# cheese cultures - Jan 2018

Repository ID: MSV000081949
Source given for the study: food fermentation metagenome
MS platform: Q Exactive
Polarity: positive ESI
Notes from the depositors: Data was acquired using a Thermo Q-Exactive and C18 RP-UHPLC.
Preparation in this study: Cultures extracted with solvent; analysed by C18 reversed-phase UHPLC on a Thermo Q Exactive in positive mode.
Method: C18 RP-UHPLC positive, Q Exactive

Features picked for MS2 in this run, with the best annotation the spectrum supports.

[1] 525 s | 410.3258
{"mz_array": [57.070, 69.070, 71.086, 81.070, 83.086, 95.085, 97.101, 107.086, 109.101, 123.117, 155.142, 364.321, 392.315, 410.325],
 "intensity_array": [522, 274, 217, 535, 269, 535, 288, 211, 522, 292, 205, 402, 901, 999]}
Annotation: Ion C24H44NO4+, likely [M+H]+ of C24H43NO4; structure open. (p = 0.82).
Annotated peaks: 410.325 C24H44NO4+ (precursor); 392.315 C24H42NO3+ loss of H2O; 364.321 C23H42NO2+ loss of CH2O2; 155.142 C10H19O+; 123.117 C9H15+; 109.101 C8H13+; 107.086 C8H11+; 97.101 C7H13+; 95.085 C7H11+; 83.086 C6H11+; 81.070 C6H9+; 71.086 C5H11+; 69.070 C5H9+; 57.070 C4H9+

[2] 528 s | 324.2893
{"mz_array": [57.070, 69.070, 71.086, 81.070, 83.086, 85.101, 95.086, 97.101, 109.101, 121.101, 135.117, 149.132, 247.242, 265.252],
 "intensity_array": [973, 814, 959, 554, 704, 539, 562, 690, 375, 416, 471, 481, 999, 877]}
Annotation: Composition C20H38NO2+; not identified further. (p = 0.98).
Annotated peaks: 265.252 C18H33O+ loss of C2H5NO; 247.242 C18H31+ loss of C2H7NO2; 149.132 C11H17+ loss of C9H21NO2; 135.117 C10H15+ loss of C10H23NO2; 121.101 C9H13+; 109.101 C8H13+; 97.101 C7H13+; 95.086 C7H11+; 85.101 C6H13+; 83.086 C6H11+; 81.070 C6H9+; 71.086 C5H11+; 69.070 C5H9+; 57.070 C4H9+

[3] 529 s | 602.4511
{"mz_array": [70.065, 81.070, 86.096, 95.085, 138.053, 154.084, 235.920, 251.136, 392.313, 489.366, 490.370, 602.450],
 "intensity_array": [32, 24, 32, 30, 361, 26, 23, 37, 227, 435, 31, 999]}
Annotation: Ion C33H61N3NaO5+, likely [M+Na]+ of C33H61N3O5; structure open. (p = 0.99).
Annotated peaks: 602.450 C33H61N3NaO5+ (precursor); 489.366 C27H50N2NaO4+ loss of C6H11NO; 251.136 C11H20N2NaO3+; 154.084 C6H13NNaO2+; 138.053 C5H9NNaO2+; 95.085 C7H11+; 86.096 C5H12N+; 81.070 C6H9+; 70.065 C4H8N+

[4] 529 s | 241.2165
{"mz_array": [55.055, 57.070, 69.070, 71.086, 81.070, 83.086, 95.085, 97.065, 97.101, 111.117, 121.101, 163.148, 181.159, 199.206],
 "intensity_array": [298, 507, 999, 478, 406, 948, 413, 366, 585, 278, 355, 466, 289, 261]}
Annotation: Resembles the [M+H]+ spectrum of FA 14:1 (m/z 227.2006); the precursor differs by +CH2. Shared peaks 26, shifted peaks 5. So [M+H]+ of C15H28O2. Reads as one more CH2 (methylated form or homolog). Treat the relationship as a lead only.
Annotated peaks: 163.148 C12H19+ loss of C3H10O2; 121.101 C9H13+ loss of C6H16O2; 111.117 C8H15+ loss of C7H14O2; 97.101 C7H13+ loss of C8H16O2; 97.065 C6H9O+ loss of C9H20O; 95.085 C7H11+ loss of C8H18O2; 83.086 C6H11+ loss of C9H18O2; 81.070 C6H9+ loss of C9H20O2; 71.086 C5H11+ loss of C10H18O2; 69.070 C5H9+ loss of C10H20O2; 57.070 C4H9+ loss of C11H20O2; 55.055 C4H7+ loss of C11H22O2

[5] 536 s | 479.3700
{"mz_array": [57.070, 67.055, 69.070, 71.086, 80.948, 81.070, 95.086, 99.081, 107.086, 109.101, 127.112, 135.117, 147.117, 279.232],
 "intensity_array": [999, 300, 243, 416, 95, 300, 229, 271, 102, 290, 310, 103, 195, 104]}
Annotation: Composition C29H51O5+; not identified further. Likely class: Glycerolipids. (p = 0.96).
Annotated peaks: 279.232 C18H31O2+; 147.117 C11H15+; 135.117 C10H15+; 127.112 C8H15O+; 109.101 C8H13+; 107.086 C8H11+; 99.081 C6H11O+; 95.086 C7H11+; 81.070 C6H9+; 71.086 C5H11+; 69.070 C5H9+; 67.055 C5H7+; 57.070 C4H9+

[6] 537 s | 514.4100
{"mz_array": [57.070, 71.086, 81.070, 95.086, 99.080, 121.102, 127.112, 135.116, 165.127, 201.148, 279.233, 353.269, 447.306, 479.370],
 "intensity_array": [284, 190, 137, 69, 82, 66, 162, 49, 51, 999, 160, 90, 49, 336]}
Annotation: Ion formula probably C29H56NO6+.
Annotated peaks: 353.269 C21H37O4+ loss of C8H19NO2; 279.233 C18H31O2+; 201.148 C11H21O3+; 165.127 C11H17O+; 135.116 C10H15+; 127.112 C8H15O+; 121.102 C9H13+; 99.080 C6H11O+; 95.086 C7H11+; 81.070 C6H9+; 71.086 C5H11+; 57.070 C4H9+

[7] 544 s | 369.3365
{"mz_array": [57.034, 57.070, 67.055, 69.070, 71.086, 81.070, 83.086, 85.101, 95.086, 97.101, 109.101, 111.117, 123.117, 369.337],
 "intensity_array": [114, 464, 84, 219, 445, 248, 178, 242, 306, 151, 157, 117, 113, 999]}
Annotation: Composition C23H45O3+; not identified further. (p = 1.00).
Annotated peaks: 369.337 C23H45O3+ (precursor); 123.117 C9H15+; 111.117 C8H15+; 109.101 C8H13+; 97.101 C7H13+; 95.086 C7H11+; 85.101 C6H13+; 83.086 C6H11+; 81.070 C6H9+; 71.086 C5H11+; 69.070 C5H9+; 67.055 C5H7+; 57.070 C4H9+; 57.034 C3H5O+

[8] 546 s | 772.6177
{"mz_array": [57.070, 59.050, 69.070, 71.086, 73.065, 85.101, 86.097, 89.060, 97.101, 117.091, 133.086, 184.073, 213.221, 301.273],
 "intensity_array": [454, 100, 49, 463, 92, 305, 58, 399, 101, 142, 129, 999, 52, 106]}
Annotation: [M+H]+ of PC O-36:2, C44H86NO7P (rule-based lipid annotation). Sum composition; the individual chains are not resolved.
Annotated peaks: 301.273 C18H37O3+; 213.221 C14H29O+; 184.073 C5H15NO4P+; 117.091 C6H13O2+; 97.101 C7H13+; 86.097 C5H12N+; 85.101 C6H13+; 73.065 C4H9O+; 71.086 C5H11+; 69.070 C5H9+; 59.050 C3H7O+; 57.070 C4H9+

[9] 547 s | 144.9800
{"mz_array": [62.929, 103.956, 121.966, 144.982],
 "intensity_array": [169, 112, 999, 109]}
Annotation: Unassigned.

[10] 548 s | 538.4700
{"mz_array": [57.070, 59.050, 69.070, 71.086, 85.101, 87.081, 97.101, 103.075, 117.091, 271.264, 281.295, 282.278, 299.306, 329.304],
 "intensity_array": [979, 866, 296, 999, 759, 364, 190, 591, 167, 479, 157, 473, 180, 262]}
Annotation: Composition C29H64NO7+; not identified further. (p = 0.93).
Annotated peaks: 282.278 C18H36NO+; 271.264 C17H35O2+; 117.091 C6H13O2+; 103.075 C5H11O2+; 97.101 C7H13+; 87.081 C5H11O+; 85.101 C6H13+; 71.086 C5H11+; 69.070 C5H9+; 59.050 C3H7O+; 57.070 C4H9+

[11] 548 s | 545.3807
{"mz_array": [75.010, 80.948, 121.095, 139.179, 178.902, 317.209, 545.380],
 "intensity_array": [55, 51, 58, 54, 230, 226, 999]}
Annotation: Unassigned.

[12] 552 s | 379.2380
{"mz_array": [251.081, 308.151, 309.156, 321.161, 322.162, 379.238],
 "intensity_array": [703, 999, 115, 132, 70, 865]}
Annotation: Ion C24H31N2O2+, likely [M+H]+ of C24H30N2O2; structure open. (p = 1.00).
Annotated peaks: 379.238 C24H31N2O2+ (precursor); 321.161 C20H21N2O2+ loss of C4H10; 308.151 C19H20N2O2+•; 251.081 C15H11N2O2+ loss of C9H20
Ranked candidates for C24H30N2O2 [M+H]+: 1,4-bis(pentylamino)anthracene-9,10-dione, CCCCCNc1ccc(NCCCCC)c2c1C(=O)c1ccccc1C2=O (0.48); 1,4-bis(3-methylbutylamino)anthracene-9,10-dione, CC(C)CCNc1ccc(NCCC(C)C)c2c1C(=O)c1ccccc1C2=O (0.05); 1,4-bis(2-methylbutylamino)anthracene-9,10-dione, CCC(C)CNc1ccc(NCC(C)CC)c2c1C(=O)c1ccccc1C2=O (0.04); 1,5-bis(pentylamino)anthracene-9,10-dione, CCCCCNc1cccc2c1C(=O)c1cccc(NCCCCC)c1C2=O (0.03); other (0.40)
